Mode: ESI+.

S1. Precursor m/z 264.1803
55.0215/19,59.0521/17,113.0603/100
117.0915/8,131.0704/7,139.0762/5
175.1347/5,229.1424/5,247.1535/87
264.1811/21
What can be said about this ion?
Likely formula C12H22O5 ([M+NH4]+, ion C12H26NO5+). (p = 0.74). Retention 29 s.
Fragment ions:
264.1811 = C12H26NO5+ precursor
247.1535 = C12H23O5+
229.1424 = C12H21O4+
139.0762 = C8H11O2+
131.0704 = C6H11O3+
117.0915 = C6H13O2+
113.0603 = C6H9O2+

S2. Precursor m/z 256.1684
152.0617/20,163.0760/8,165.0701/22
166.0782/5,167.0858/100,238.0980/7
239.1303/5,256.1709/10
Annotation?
Composition C17H22NO+; not identified further. (p = 1.00). Retention 34 s.
Fragment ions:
256.1709 = C17H22NO+ precursor
167.0858 = C13H11+
152.0617 = C12H8+•

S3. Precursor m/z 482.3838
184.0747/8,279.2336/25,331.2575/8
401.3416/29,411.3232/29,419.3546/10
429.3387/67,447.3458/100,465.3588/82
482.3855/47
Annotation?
Composition C28H52NO5+; not identified further. (p = 0.93). Retention 61 s.
Fragment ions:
482.3855 = C28H52NO5+ precursor
465.3588 = C28H49O5+
447.3458 = C28H47O4+
429.3387 = C28H45O3+
419.3546 = C27H47O3+
401.3416 = C27H45O2+
279.2336 = C18H31O2+
184.0747 = C12H10NO+

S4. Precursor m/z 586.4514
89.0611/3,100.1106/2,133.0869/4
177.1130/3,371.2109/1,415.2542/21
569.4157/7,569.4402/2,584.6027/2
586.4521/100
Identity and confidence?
Likely formula C29H60O10 ([M+NH4]+, ion C29H64NO10+). (p = 0.93). Retention 72 s.
Fragment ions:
586.4521 = C29H64NO10+ precursor
415.2542 = C18H39O10+
177.1130 = C8H17O4+
133.0869 = C6H13O3+
Candidates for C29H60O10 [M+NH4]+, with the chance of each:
CCCCCCCCCCCOCCOCCOCCOCCOCCOCCOCCOCCOCCO, p=24%
CCCCCCCCCC(C)OCCOCCOCCOCCOCCOCCOCCOCCOCCO (in silico), p=5%
other, p=71%

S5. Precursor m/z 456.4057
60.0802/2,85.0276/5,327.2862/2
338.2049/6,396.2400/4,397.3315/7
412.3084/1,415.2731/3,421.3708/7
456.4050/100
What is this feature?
acylcarnitine; CAR 20:0; C27H53NO4; [M+H]+. The spectrum gives chain length, not branching or attachment site. Retention 186 s.
Fragment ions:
456.4050 = C27H54NO4+ precursor
421.3708 = C27H49O3+
397.3315 = C24H45O4+
85.0276 = C4H5O2+
60.0802 = C3H10N+

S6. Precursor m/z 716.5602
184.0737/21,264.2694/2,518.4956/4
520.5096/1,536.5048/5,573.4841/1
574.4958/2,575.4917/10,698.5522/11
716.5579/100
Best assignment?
[M+H]+ of PC O-32:2, C40H78NO7P (rule-based lipid annotation). Only the total of carbons and double bonds is known. Retention 357 s.
Fragment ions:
716.5579 = C40H79NO7P+ precursor
698.5522 = C40H77NO6P+
574.4958 = C33H69NO4P+
536.5048 = C34H66NO3+
520.5096 = C34H66NO2+
518.4956 = C34H64NO2+
264.2694 = C18H34N+
184.0737 = C5H15NO4P+

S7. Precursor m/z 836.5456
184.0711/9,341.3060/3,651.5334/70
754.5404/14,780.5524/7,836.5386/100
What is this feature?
[M+H]+ of PS 40:6, C46H78NO10P (rule-based lipid annotation). Sum composition; the individual chains are not resolved. Retention 361 s.
Fragment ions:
836.5386 = C46H79NO10P+ precursor
780.5524 = C44H79NO8P+
754.5404 = C42H77NO8P+
341.3060 = C21H41O3+

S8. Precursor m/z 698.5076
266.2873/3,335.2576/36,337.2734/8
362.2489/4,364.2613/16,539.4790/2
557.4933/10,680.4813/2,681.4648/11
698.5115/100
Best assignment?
Likely formula C39H72NO7P ([M+H]+, ion C39H73NO7P+). Class: Glycerophospholipids. (p = 0.91). Retention 377 s.
Fragment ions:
698.5115 = C39H73NO7P+ precursor
557.4933 = C37H65O3+
539.4790 = C37H63O2+
362.2489 = C25H32NO+
337.2734 = C21H37O3+
335.2576 = C21H35O3+

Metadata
Species: Homo sapiens
Clinical group: scleroderma, low risk of PAH
Material: plasma
Treatment: rest
Method: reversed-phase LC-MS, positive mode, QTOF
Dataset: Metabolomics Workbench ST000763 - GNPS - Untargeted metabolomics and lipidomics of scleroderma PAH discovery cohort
